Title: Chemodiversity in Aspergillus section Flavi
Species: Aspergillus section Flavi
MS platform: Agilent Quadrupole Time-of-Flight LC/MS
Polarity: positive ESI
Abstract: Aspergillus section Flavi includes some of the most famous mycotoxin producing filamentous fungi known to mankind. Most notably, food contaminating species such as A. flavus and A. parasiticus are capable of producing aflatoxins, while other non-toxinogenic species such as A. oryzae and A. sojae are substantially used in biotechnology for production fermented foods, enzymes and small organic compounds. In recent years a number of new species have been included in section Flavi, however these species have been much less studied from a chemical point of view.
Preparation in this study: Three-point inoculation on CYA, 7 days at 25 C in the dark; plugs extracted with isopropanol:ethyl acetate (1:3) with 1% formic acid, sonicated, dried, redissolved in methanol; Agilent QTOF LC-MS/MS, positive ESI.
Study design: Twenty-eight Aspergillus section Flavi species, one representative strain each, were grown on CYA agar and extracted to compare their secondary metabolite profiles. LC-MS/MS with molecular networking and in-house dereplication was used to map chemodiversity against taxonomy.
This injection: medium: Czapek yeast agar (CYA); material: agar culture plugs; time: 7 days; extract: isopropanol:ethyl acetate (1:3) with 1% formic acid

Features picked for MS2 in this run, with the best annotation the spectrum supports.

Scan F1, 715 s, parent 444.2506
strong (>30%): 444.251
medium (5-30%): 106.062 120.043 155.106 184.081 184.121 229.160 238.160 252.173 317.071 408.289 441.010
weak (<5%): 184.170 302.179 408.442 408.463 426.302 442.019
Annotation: Unknown.

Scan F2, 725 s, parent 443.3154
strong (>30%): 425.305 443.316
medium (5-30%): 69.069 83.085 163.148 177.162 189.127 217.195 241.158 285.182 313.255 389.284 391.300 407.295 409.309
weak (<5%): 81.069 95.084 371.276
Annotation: Ion formula C28H43O4+; adduct and structure open. Confidence 0.93.
Assigned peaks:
69.069: C5H9+
81.069: C6H9+
83.085: C6H11+
95.084: C7H11+
163.148: C12H19+
189.127: C13H17O+
217.195: C16H25+
241.158: C17H21O+
389.284: C28H37O+ (3 H2O lost)
407.295: C28H39O2+ (2 H2O lost)
425.305: C28H41O3+ (H2O lost)
443.316: C28H43O4+ precursor

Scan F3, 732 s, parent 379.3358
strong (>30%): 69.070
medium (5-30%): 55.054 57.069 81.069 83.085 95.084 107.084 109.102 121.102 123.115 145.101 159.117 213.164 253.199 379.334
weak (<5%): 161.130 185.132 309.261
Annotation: Ion formula C28H43+; adduct and structure open. Likely class: Steroids and steroid derivatives. Confidence 0.99.
Possible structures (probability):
Ergosterol, CC(C)C(C)C=CC(C)C1CCC2C3=CC=C4CC(O)CCC4(C)C3CCC21C as [M+H-H2O]+ 0.30
CC1=C(C=CC2=CCCC3(C)C2CCC3C(C)C=CC(C)C(C)C)CC(O)CC1 as [M+H-H2O]+ 0.04
5alpha-ergosta-7,22-diene-3beta,5-diol, CC(C)C(C)C=CC(C)C1CCC2C3=CCC4(O)CC(O)CCC4(C)C3CCC21C as [M+H-2H2O]+ 0.04
CC(C)C(C)C=CC(C)C1CCC2C3C(O)C=C4CC(O)CCC4(C)C3CCC12C as [M+H-2H2O]+ 0.04
something else 0.58
Assigned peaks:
55.054: C4H7+
57.069: C4H9+
69.070: C5H9+
81.069: C6H9+
83.085: C6H11+
107.084: C8H11+
109.102: C8H13+
121.102: C9H13+
145.101: C11H13+
159.117: C12H15+
185.132: C14H17+ (C14H26 lost)
213.164: C16H21+ (C12H22 lost)
379.334: C28H43+ precursor

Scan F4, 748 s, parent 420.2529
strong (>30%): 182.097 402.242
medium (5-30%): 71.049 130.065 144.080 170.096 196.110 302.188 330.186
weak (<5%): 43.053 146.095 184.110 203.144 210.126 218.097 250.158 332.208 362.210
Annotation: Likely formula C27H33NO3 ([M+H]+, ion C27H34NO3+). Confidence 0.95.
Possible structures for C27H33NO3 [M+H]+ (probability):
13-Desoxypaxilline, CC(C)(O)C1OC2CCC3(C)C(CCC4Cc5c([nH]c6ccccc56)C43C)C2=CC1=O 0.16
CC(C)C1OC2CCC3(C)C(O)(CCC4Cc5c([nH]c6ccccc56)C43C)C2=CC1=O (in silico) 0.04
something else 0.80
Assigned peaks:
71.049: C4H7O+
130.065: C9H8N+
144.080: C10H10N+
170.096: C12H12N+
182.097: C13H12N+
250.158: C18H20N+ (C9H14O3 lost)
302.188: C22H24N+ (C5H10O3 lost)
330.186: C23H24NO+ (C4H10O2 lost)
402.242: C27H32NO2+ (H2O lost)

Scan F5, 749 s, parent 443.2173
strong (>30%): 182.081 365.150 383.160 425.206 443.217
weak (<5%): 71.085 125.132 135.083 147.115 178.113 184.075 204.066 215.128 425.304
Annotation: Ion formula C24H31N2O6+; adduct and structure open. Confidence 0.96.
Assigned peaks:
182.081: C9H12NO3+
365.150: C21H21N2O4+ (C3H10O2 lost)
383.160: C21H23N2O5+ (C3H8O lost)
425.206: C24H29N2O5+ (H2O lost)
443.217: C24H31N2O6+ precursor

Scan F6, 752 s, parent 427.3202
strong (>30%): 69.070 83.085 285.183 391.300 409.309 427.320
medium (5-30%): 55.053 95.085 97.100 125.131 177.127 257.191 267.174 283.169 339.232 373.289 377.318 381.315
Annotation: Ion formula C28H43O3+; adduct and structure open. Confidence 1.00.
Assigned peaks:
55.053: C4H7+
69.070: C5H9+
83.085: C6H11+
95.085: C7H11+
97.100: C7H13+
125.131: C9H17+
177.127: C12H17O+
267.174: C19H23O+ (C9H20O2 lost)
283.169: C19H23O2+ (C9H20O lost)
285.183: C19H25O2+ (C9H18O lost)
339.232: C23H31O2+ (C5H12O lost)
373.289: C28H37+ (3 H2O lost)
381.315: C27H41O+ (CH2O2 lost)
391.300: C28H39O+ (2 H2O lost)
409.309: C28H41O2+ (H2O lost)
427.320: C28H43O3+ precursor

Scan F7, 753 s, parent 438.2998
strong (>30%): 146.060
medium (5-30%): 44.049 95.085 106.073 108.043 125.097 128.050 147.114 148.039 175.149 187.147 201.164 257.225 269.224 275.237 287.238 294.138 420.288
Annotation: Ion formula C28H40NO3+; adduct and structure open. Confidence 0.95.
Assigned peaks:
44.049: C2H6N+
95.085: C7H11+
125.097: C8H13O+
128.050: C9H6N+
146.060: C9H8NO+
148.039: C8H6NO2+
175.149: C13H19+
187.147: C14H19+
201.164: C15H21+
257.225: C19H29+ (C9H11NO3 lost)
275.237: C19H31O+ (C9H9NO2 lost)
420.288: C28H38NO2+ (H2O lost)

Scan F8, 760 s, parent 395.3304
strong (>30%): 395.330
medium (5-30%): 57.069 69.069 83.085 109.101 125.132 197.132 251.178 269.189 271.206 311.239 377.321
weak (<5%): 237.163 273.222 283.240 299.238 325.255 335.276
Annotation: Ion formula C28H43O+; adduct and structure open. Likely class: Steroids and steroid derivatives. Confidence 1.00.
Assigned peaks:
57.069: C4H9+
69.069: C5H9+
83.085: C6H11+
109.101: C8H13+
125.132: C9H17+
197.132: C15H17+ (C13H26O lost)
237.163: C18H21+ (C10H22O lost)
251.178: C19H23+ (C9H20O lost)
269.189: C19H25O+ (C9H18 lost)
271.206: C19H27O+ (C9H16 lost)
273.222: C19H29O+ (C9H14 lost)
377.321: C28H41+ (H2O lost)
395.330: C28H43O+ precursor

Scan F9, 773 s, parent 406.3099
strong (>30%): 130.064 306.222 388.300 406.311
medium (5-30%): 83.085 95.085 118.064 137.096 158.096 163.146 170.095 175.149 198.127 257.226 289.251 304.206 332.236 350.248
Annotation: Likely formula C28H39NO ([M+H]+, ion C28H40NO+). Confidence 0.96.
Possible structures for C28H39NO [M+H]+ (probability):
Nominine, C=C1CCC2(C)C(C)CCC(O)C2(CCC=C(C)C)C1Cc1c[nH]c2ccccc12 0.07
Aflavinine, CC(C)C1=C(c2c[nH]c3ccccc23)C2C(C)CCC3(C)C(C)CCC(O)C23CC1 0.03
something else 0.90
Assigned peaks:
83.085: C6H11+
95.085: C7H11+
118.064: C8H8N+
130.064: C9H8N+
137.096: C9H13O+
158.096: C11H12N+
198.127: C14H16N+
257.226: C19H29+ (C9H11NO lost)
289.251: C20H33O+ (C8H7N lost)
304.206: C22H26N+ (C6H14O lost)
306.222: C22H28N+ (C6H12O lost)
332.236: C24H30N+ (C4H10O lost)
350.248: C24H32NO+ (C4H8 lost)
388.300: C28H38N+ (H2O lost)
406.311: C28H40NO+ precursor

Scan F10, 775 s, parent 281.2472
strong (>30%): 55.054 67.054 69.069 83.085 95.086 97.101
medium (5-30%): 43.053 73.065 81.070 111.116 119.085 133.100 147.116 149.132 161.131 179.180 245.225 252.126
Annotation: Ion formula C18H33O2+; adduct and structure open. Likely class: Fatty Acyls. Confidence 1.00.
Assigned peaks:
55.054: C4H7+
67.054: C5H7+
69.069: C5H9+
73.065: C4H9O+
81.070: C6H9+
83.085: C6H11+ (C12H22O2 lost)
95.086: C7H11+ (C11H22O2 lost)
97.101: C7H13+ (C11H20O2 lost)
111.116: C8H15+ (C10H18O2 lost)
119.085: C9H11+ (C9H22O2 lost)
147.116: C11H15+ (C7H18O2 lost)
149.132: C11H17+ (C7H16O2 lost)
179.180: C13H23+ (C5H10O2 lost)
245.225: C18H29+ (2 H2O lost)

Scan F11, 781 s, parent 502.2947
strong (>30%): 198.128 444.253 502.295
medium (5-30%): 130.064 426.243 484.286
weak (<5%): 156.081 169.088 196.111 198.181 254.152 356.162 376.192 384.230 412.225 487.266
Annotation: Likely formula C32H39NO4 ([M+H]+, ion C32H40NO4+). Likely class: Naphthopyrans. Confidence 0.96.
Possible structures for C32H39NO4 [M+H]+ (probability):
C=CC(C)(C)c1cccc2[nH]c3c(c12)CC1CCC2(O)C4=CC(=O)C5OC4(CCC2(C)C31C)OC5(C)C 0.28
beta-Aflatrem, C=CC(C)(C)c1ccc2[nH]c3c(c2c1)CC1CCC2(O)C4=CC(=O)C5OC4(CCC2(C)C31C)OC5(C)C 0.18
Paspalitrem A, CC(C)=CCc1ccc2[nH]c3c(c2c1)CC1CCC2(O)C4=CC(=O)C5OC4(CCC2(C)C31C)OC5(C)C 0.13
something else 0.41
Assigned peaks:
130.064: C9H8N+
156.081: C11H10N+
198.128: C14H16N+
426.243: C29H32NO2+ (C3H8O2 lost)
444.253: C29H34NO3+ (C3H6O lost)
484.286: C32H38NO3+ (H2O lost)
502.295: C32H40NO4+ precursor

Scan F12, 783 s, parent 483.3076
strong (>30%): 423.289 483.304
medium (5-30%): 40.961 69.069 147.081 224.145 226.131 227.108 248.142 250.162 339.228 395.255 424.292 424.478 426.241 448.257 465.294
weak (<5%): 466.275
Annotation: No confident match or formula.

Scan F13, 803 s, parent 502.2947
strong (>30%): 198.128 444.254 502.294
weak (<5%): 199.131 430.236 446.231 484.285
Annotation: Likely formula C32H39NO4 ([M+H]+, ion C32H40NO4+). Likely class: Naphthopyrans. Confidence 0.98.
Possible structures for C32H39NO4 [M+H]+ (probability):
C=CC(C)(C)c1cccc2[nH]c3c(c12)CC1CCC2(O)C4=CC(=O)C5OC4(CCC2(C)C31C)OC5(C)C 0.28
beta-Aflatrem, C=CC(C)(C)c1ccc2[nH]c3c(c2c1)CC1CCC2(O)C4=CC(=O)C5OC4(CCC2(C)C31C)OC5(C)C 0.18
Paspalitrem A, CC(C)=CCc1ccc2[nH]c3c(c2c1)CC1CCC2(O)C4=CC(=O)C5OC4(CCC2(C)C31C)OC5(C)C 0.13
something else 0.41
Assigned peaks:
198.128: C14H16N+
430.236: C28H32NO3+ (C4H8O lost)
444.254: C29H34NO3+ (C3H6O lost)
484.285: C32H38NO3+ (H2O lost)
502.294: C32H40NO4+ precursor

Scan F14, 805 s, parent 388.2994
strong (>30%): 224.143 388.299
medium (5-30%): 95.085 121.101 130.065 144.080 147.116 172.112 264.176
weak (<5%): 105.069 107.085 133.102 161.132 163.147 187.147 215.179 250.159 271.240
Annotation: Ion formula C28H38N+; adduct and structure open. Confidence 0.93.
Assigned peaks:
95.085: C7H11+
105.069: C8H9+
107.085: C8H11+
121.101: C9H13+
130.065: C9H8N+
133.102: C10H13+
144.080: C10H10N+
147.116: C11H15+
161.132: C12H17+
163.147: C12H19+
172.112: C12H14N+
187.147: C14H19+
215.179: C16H23+ (C12H15N lost)
224.143: C16H18N+ (C12H20 lost)
250.159: C18H20N+ (C10H18 lost)
271.240: C20H31+ (C8H7N lost)
388.299: C28H38N+ precursor

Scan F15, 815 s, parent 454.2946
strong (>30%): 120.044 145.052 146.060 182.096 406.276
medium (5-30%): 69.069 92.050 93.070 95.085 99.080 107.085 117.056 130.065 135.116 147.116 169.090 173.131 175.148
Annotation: Ion formula C28H40NO4+; adduct and structure open. Confidence 0.98.
Possible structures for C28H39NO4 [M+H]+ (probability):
CC(C)(O)C1CC(O)C2(CO)C(CCC3(C)C2CCC2Cc4c([nH]c5ccccc45)C23C)O1 0.11
something else 0.89
Assigned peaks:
69.069: C5H9+
92.050: C6H6N+
93.070: C7H9+
95.085: C7H11+
99.080: C6H11O+
107.085: C8H11+
117.056: C8H7N+•
120.044: C7H6NO+
130.065: C9H8N+
135.116: C10H15+
145.052: C9H7NO+•
146.060: C9H8NO+
147.116: C11H15+
175.148: C13H19+
182.096: C13H12N+

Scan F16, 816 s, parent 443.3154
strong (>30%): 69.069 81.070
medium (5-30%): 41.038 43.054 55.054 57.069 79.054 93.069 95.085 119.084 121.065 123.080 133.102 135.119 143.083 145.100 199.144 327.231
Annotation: Ion formula C28H43O4+; adduct and structure open. Confidence 0.91.
Assigned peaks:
41.038: C3H5+
43.054: C3H7+
55.054: C4H7+
57.069: C4H9+
69.069: C5H9+
79.054: C6H7+
81.070: C6H9+
93.069: C7H9+
95.085: C7H11+
119.084: C9H11+
121.065: C8H9O+
123.080: C8H11O+
133.102: C10H13+
145.100: C11H13+
327.231: C22H31O2+ (C6H12O2 lost)

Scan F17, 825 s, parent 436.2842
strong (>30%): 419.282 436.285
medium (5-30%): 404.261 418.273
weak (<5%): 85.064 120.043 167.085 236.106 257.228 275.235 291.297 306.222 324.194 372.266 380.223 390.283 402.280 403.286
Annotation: Tentative composition C28H38NO3+. Confidence 0.83.
Assigned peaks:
85.064: C5H9O+
120.043: C7H6NO+
167.085: C13H11+
236.106: C16H14NO+
306.222: C22H28N+ (C6H10O3 lost)
324.194: C21H26NO2+ (C7H12O lost)
372.266: C27H34N+ (CH2O2 + H2O lost)
380.223: C24H30NO3+ (C4H8 lost)
418.273: C28H36NO2+ (H2O lost)
419.282: C28H37NO2+•
436.285: C28H38NO3+ precursor

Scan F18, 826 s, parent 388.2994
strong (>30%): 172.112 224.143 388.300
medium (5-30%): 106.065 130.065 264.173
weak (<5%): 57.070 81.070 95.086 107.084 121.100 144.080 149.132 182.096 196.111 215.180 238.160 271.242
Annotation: Ion formula C28H38N+; adduct and structure open. Confidence 0.98.
Assigned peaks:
81.070: C6H9+
95.086: C7H11+
106.065: C7H8N+
130.065: C9H8N+
172.112: C12H14N+
224.143: C16H18N+ (C12H20 lost)
238.160: C17H20N+ (C11H18 lost)
264.173: C19H22N+ (C9H16 lost)
388.300: C28H38N+ precursor

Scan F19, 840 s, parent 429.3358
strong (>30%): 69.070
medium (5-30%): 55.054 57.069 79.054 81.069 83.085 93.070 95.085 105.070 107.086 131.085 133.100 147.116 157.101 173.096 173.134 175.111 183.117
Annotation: [M+H]+ of C28H44O3. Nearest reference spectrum Ergosterol peroxide, CC(C)C(C)C=CC(C)C1CCC2C1(C)CCC1C23C=CC2(CC(O)CCC12C)OO3; the fit is partial, so an isomer is as likely.
Assigned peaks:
55.054: C4H7+
57.069: C4H9+
69.070: C5H9+
79.054: C6H7+
81.069: C6H9+
83.085: C6H11+
93.070: C7H9+
95.085: C7H11+
105.070: C8H9+
107.086: C8H11+
131.085: C10H11+
133.100: C10H13+
147.116: C11H15+
157.101: C12H13+
173.096: C12H13O+
175.111: C12H15O+

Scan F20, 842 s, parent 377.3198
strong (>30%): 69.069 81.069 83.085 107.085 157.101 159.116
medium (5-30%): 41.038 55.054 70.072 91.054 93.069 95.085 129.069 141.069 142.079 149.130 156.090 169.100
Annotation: Ion formula C28H41+; adduct and structure open. Confidence 0.93.
Assigned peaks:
41.038: C3H5+
55.054: C4H7+
69.069: C5H9+
81.069: C6H9+
83.085: C6H11+
91.054: C7H7+
93.069: C7H9+
95.085: C7H11+
107.085: C8H11+
141.069: C11H9+
157.101: C12H13+
159.116: C12H15+
169.100: C13H13+

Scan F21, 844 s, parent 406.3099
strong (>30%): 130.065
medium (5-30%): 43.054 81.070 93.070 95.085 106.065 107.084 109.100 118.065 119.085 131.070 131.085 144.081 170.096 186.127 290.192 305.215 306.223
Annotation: Likely formula C28H39NO ([M+H]+, ion C28H40NO+). Confidence 0.93.
Assigned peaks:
43.054: C3H7+
81.070: C6H9+
93.070: C7H9+
95.085: C7H11+
106.065: C7H8N+
109.100: C8H13+
118.065: C8H8N+
119.085: C9H11+
130.065: C9H8N+
131.085: C10H11+
144.081: C10H10N+
170.096: C12H12N+
186.127: C13H16N+

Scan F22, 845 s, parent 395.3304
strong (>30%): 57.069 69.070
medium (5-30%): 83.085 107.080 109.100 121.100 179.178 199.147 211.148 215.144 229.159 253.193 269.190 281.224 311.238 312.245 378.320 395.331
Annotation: Tentative composition C28H43O+. Confidence 0.89.
Assigned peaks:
57.069: C4H9+
69.070: C5H9+
83.085: C6H11+
109.100: C8H13+
121.100: C9H13+
199.147: C15H19+ (C13H24O lost)
211.148: C16H19+ (C12H24O lost)
229.159: C16H21O+ (C12H22 lost)
253.193: C19H25+ (C9H18O lost)
269.190: C19H25O+ (C9H18 lost)
281.224: C21H29+ (C7H14O lost)
312.245: C22H32O+•
395.331: C28H43O+ precursor

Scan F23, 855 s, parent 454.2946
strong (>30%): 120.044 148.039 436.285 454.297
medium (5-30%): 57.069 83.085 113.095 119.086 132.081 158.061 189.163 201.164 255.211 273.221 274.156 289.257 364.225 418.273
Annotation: Ion formula C28H40NO4+; adduct and structure open. Confidence 0.95.
Assigned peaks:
57.069: C4H9+
83.085: C6H11+
113.095: C7H13O+
119.086: C9H11+
120.044: C7H6NO+
132.081: C9H10N+
148.039: C8H6NO2+
189.163: C14H21+
201.164: C15H21+
255.211: C19H27+ (C9H13NO4 lost)
273.221: C19H29O+ (C9H11NO3 lost)
274.156: C17H22O3+•
364.225: C24H30NO2+ (C4H10O2 lost)
418.273: C28H36NO2+ (2 H2O lost)
436.285: C28H38NO3+ (H2O lost)
454.297: C28H40NO4+ precursor

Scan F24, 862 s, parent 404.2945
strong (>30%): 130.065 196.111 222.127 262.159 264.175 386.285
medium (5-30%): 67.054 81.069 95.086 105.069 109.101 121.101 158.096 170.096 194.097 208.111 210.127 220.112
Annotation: Ion formula C28H38NO+; adduct and structure open. Confidence 0.93.
Assigned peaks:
67.054: C5H7+
81.069: C6H9+
95.086: C7H11+
105.069: C8H9+
109.101: C8H13+
121.101: C9H13+
130.065: C9H8N+
158.096: C11H12N+
170.096: C12H12N+
194.097: C14H12N+
196.111: C14H14N+
208.111: C15H14N+ (C13H24O lost)
210.127: C15H16N+ (C13H22O lost)
220.112: C16H14N+ (C12H24O lost)
222.127: C16H16N+ (C12H22O lost)
262.159: C19H20N+ (C9H18O lost)
264.175: C19H22N+ (C9H16O lost)
386.285: C28H36N+ (H2O lost)

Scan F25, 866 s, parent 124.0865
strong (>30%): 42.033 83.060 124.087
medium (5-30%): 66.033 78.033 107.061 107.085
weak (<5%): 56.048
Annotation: Ion formula C6H10N3+; adduct and structure open. Confidence 1.00.
Assigned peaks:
42.033: C2H4N+ (C4H6N2 lost)
66.033: C4H4N+ (C2H6N2 lost)
78.033: C5H4N+ (CH6N2 lost)
83.060: C4H7N2+ (C2H3N lost)
107.061: C6H7N2+ (NH3 lost)
124.087: C6H10N3+ precursor

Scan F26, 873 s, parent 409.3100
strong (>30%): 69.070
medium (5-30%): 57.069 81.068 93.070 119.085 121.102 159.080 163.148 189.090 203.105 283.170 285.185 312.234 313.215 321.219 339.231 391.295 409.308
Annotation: Ion formula C28H41O2+; adduct and structure open. Confidence 0.91.
Assigned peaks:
57.069: C4H9+
69.070: C5H9+
93.070: C7H9+
119.085: C9H11+
159.080: C11H11O+
163.148: C12H19+
189.090: C12H13O2+
203.105: C13H15O2+
283.170: C19H23O2+ (C9H18 lost)
285.185: C19H25O2+ (C9H16 lost)
313.215: C21H29O2+ (C7H12 lost)
339.231: C23H31O2+ (C5H10 lost)
409.308: C28H41O2+ precursor

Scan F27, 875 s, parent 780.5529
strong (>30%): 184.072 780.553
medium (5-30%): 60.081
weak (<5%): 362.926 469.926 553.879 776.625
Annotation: PC 36:5, C44H78NO8P, [M+H]+; phosphatidylcholine by its class-specific fragments.
Assigned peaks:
60.081: C3H10N+
184.072: C5H15NO4P+
780.553: C44H79NO8P+ precursor

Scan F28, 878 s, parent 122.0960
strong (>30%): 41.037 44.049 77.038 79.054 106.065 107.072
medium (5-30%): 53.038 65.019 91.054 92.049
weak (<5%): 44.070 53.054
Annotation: Likely formula C8H11N ([M+H]+, ion C8H12N+). Likely class: Pyridines and derivatives. Confidence 0.95.
Possible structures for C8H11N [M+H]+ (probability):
2,4,6-Trimethylpyridine, Cc1cc(C)nc(C)c1 0.18
2,3,6-trimethylpyridine, Cc1ccc(C)c(C)n1 0.06
something else 0.76
Assigned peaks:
44.049: C2H6N+ (C6H6 lost)
53.038: C4H5+ (C4H7N lost)
77.038: C6H5+ (C2H7N lost)
79.054: C6H7+ (C2H5N lost)
91.054: C7H7+ (CH5N lost)
92.049: C6H6N+ (C2H6 lost)
106.065: C7H8N+ (CH4 lost)
107.072: C7H9N+•

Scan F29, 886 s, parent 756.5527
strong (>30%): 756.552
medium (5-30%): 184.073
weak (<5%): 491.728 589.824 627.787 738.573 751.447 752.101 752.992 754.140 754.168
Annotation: phosphatidylcholine; PC 34:3; C42H78NO8P; [M+H]+.
Assigned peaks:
184.073: C5H15NO4P+
756.552: C42H79NO8P+ precursor
